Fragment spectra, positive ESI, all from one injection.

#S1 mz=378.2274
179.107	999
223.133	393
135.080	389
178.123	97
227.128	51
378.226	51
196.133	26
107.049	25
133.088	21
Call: Composition C21H32NO5+; not identified further. Class: Benzene and substituted derivatives. (p = 1.00). RT = 3.8 min.
Annotated peaks: 378.226: precursor; 227.128: C12H19O4+; 223.133: C13H19O3+; 179.107: C11H15O2+; 178.123: C11H16NO+; 135.080: C9H11O+

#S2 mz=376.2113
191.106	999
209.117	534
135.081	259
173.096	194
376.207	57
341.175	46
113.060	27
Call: Composition C21H30NO5+; not identified further. Class: Benzene and substituted derivatives. (p = 1.00). RT = 3.8 min.
Annotated peaks: 341.175: C21H25O4+ (loss of H2O + NH3); 209.117: C12H17O3+; 191.106: C12H15O2+; 173.096: C12H13O+; 135.081: C9H11O+

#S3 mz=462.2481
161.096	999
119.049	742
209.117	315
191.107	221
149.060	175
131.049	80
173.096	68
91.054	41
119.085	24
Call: Composition C25H36NO7+; not identified further. (p = 0.96). RT = 4.4 min.
Annotated peaks: 209.117: C12H17O3+; 191.107: C12H15O2+; 173.096: C12H13O+; 161.096: C11H13O+; 149.060: C9H9O2+; 131.049: C9H7O+; 119.049: C8H7O+; 91.054: C7H7+

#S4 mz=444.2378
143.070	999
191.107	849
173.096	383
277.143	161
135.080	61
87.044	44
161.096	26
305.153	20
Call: Composition C25H34NO6+; not identified further. Class: Benzene and substituted derivatives. (p = 1.00). RT = 4.8 min.
Annotated peaks: 277.143: C16H21O4+; 191.107: C12H15O2+; 173.096: C12H13O+; 143.070: C7H11O3+; 135.080: C9H11O+; 87.044: C4H7O2+

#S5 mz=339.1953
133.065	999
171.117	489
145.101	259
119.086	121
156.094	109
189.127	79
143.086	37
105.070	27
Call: Composition C22H27O3+; not identified further. Class: Benzene and substituted derivatives. (p = 1.00). RT = 4.6 min.
Annotated peaks: 189.127: C13H17O+; 171.117: C13H15+; 156.094: C12H12+•; 145.101: C11H13+; 133.065: C9H9O+; 119.086: C9H11+

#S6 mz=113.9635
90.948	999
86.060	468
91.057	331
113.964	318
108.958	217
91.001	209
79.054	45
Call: Unassigned. RT = 3.9 min

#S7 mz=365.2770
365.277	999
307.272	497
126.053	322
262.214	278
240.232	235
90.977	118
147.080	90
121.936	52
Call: Lauramidopropyl betaine, CCCCCCCCCCCC(=O)NCCC[N+](C)(C)CC(=O)[O-] or a close isomer (C19H38N2O3, [M+Na]+). Class: Carboxylic acids and derivatives. (p = 0.93). RT = 3.9 min.
Annotated peaks: 365.277: precursor; 307.272: C17H36N2NaO+ (loss of C2H2O2); 262.214: C15H29NNaO+; 240.232: C15H30NO+; 147.080: C10H11O+; 126.053: C4H9NNaO2+
Ranked candidates for C19H38N2O3 [M+Na]+: 0.93 Lauramidopropyl betaine, CCCCCCCCCCCC(=O)NCCC[N+](C)(C)CC(=O)[O-]; 0.07 not listed

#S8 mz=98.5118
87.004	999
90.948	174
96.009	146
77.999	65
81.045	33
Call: Unassigned. RT = 4.1 min

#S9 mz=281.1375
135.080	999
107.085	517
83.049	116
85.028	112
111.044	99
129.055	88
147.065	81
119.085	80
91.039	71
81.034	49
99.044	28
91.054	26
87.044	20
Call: Composition C15H21O5+; not identified further. (p = 0.99). RT = 4.4 min.
Annotated peaks: 147.065: C6H11O4+; 135.080: C9H11O+; 129.055: C6H9O3+; 119.085: C9H11+; 111.044: C6H7O2+; 107.085: C8H11+; 91.039: C3H7O3+; 85.028: C4H5O2+; 83.049: C5H7O+; 81.034: C5H5O+
Ranked candidates for C15H22O6 [M+H-H2O]+: 0.09 Cc1ccc(C2OC(CO)C(O)C(C(O)CO)O2)cc1C; 0.05 Cc1ccc(C2OCC(O)C(C(O)C(O)CO)O2)c(C)c1; 0.86 not listed

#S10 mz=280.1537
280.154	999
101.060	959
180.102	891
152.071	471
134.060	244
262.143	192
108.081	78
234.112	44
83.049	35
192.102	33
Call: Composition C15H22NO4+; not identified further. Class: Benzene and substituted derivatives. (p = 0.99). RT = 4.0 min.
Annotated peaks: 280.154: precursor; 262.143: C15H20NO3+ (loss of H2O); 234.112: C13H16NO3+ (loss of C2H6O); 180.102: C10H14NO2+; 152.071: C8H10NO2+; 134.060: C8H8NO+; 108.081: C7H10N+; 101.060: C5H9O2+

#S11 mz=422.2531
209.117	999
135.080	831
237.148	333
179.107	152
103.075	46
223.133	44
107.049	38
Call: Composition C23H36NO6+; not identified further. Class: Benzene and substituted derivatives. (p = 1.00). RT = 3.8 min.
Annotated peaks: 237.148: C14H21O3+; 223.133: C13H19O3+; 209.117: C12H17O3+; 179.107: C11H15O2+; 135.080: C9H11O+; 103.075: C5H11O2+

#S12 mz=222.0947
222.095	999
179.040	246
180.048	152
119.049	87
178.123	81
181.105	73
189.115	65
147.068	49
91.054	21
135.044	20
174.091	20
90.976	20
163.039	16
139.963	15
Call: Likely formula C12H15NOS ([M+H]+, ion C12H16NOS+). (p = 0.94). RT = 3.7 min.
Annotated peaks: 222.095: precursor; 189.115: C12H15NO+•; 180.048: C9H10NOS+ (loss of C3H6); 179.040: C9H9NOS+•; 178.123: C11H16NO+ (loss of CS); 174.091: C11H12NO+ (loss of CH4S); 147.068: C9H9NO+•; 119.049: C8H7O+; 91.054: C7H7+

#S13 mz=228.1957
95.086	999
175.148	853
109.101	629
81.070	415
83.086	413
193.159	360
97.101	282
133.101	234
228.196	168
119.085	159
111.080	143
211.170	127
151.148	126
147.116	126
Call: Composition C13H26NO2+; not identified further. Class: Fatty Acyls. (p = 1.00). RT = 3.7 min.
Annotated peaks: 228.196: precursor; 211.170: C13H23O2+ (loss of NH3); 193.159: C13H21O+ (loss of H2O + NH3); 175.148: C13H19+ (loss of 2 H2O + NH3); 151.148: C11H19+ (loss of C2H7NO2); 147.116: C11H15+ (loss of C2H11NO2); 133.101: C10H13+ (loss of C3H13NO2); 119.085: C9H11+; 111.080: C7H11O+; 109.101: C8H13+; 97.101: C7H13+; 95.086: C7H11+; 83.086: C6H11+; 81.070: C6H9+

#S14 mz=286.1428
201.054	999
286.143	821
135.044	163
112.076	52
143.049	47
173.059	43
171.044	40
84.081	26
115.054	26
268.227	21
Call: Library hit: Piperine; C17H19NO3; [M+H]+; O=C(C=CC=Cc1ccc2c(c1)OCO2)N1CCCCC1. Belongs to Alkaloids and derivatives. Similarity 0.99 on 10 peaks. RT = 4.3 min.
Annotated peaks: 286.143: precursor; 201.054: C12H9O3+ from *C(=O)C=CC=Cc1ccc2c(c1)OCO2; 173.059: C11H9O2+ from *C=CC=Cc1ccc2c(c1)OCO2; 171.044: C11H7O2+; 143.049: C10H7O+; 135.044: C8H7O2+; 115.054: C9H7+; 112.076: C6H10NO+ from *C(=O)N1CCCCC1; 84.081: C5H10N+ tetrahydropyridinium (piperidine type)

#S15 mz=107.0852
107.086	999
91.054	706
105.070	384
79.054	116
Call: Composition C8H11+; not identified further. (p = 1.00). RT = 4.5 min.
Annotated peaks: 107.086: precursor; 91.054: C7H7+ (loss of CH4); 79.054: C6H7+ (loss of C2H4)
Ranked candidates for C8H12O [M+H-H2O]+: 0.07 2,5-dimethylcyclohexa-2,4-dien-1-ol, CC1=CC=C(C)C(O)C1; 0.06 1,5-dimethylcyclohexa-2,4-dien-1-ol, CC1=CC=CC(C)(O)C1; 0.05 1,4-dimethylcyclohexa-2,4-dien-1-ol, CC1=CCC(C)(O)C=C1; 0.82 not listed

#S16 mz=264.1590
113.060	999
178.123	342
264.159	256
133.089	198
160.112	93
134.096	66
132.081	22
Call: Composition C15H22NO3+; not identified further. (p = 0.99). RT = 3.6 min.
Annotated peaks: 264.159: precursor; 178.123: C11H16NO+ (loss of C4H6O2); 160.112: C11H14N+; 134.096: C9H12N+; 113.060: C6H9O2+

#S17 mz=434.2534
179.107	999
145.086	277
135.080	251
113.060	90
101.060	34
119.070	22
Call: Composition C24H36NO6+; not identified further. Class: Benzene and substituted derivatives. (p = 1.00). RT = 4.7 min.
Annotated peaks: 179.107: C11H15O2+; 145.086: C7H13O3+; 135.080: C9H11O+; 113.060: C6H9O2+

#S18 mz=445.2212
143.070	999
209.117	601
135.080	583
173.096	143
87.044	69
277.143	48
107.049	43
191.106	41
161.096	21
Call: Likely formula C25H32O7 ([M+H]+, ion C25H33O7+). Class: Benzene and substituted derivatives. (p = 0.98). RT = 4.1 min.
Annotated peaks: 277.143: C16H21O4+; 209.117: C12H17O3+; 191.106: C12H15O2+; 173.096: C12H13O+; 143.070: C7H11O3+; 135.080: C9H11O+; 107.049: C7H7O+; 87.044: C4H7O2+
Ranked candidates for C25H32O7 [M+H]+: 0.19 C=C(C)C(=O)OCC(O)COc1ccc(C(C)(C)c2ccc(OCC(O)CO)cc2)cc1 (in silico); 0.03 CC=CC(=O)OCC(O)COc1ccc(C(C)(C)c2ccc(OCC(O)CO)cc2)cc1 (in silico); 0.78 not listed

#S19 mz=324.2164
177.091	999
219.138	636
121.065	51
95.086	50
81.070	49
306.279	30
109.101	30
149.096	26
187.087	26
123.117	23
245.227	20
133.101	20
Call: Composition C18H30NO4+; not identified further. (p = 0.99). RT = 4.7 min.
Annotated peaks: 219.138: C14H19O2+; 177.091: C11H13O2+; 121.065: C8H9O+; 95.086: C7H11+; 81.070: C6H9+

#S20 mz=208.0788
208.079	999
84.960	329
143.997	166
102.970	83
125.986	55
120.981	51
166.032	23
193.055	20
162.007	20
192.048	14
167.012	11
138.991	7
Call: No annotation. RT = 3.8 min

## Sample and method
Organism: Homo sapiens
Acquired on: Q Exactive
Material: tooth powder
Clinical group: no disease reported
Method: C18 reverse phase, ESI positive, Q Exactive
Extract: methanol-water (1:1)
Title: phase2 1000 teeth
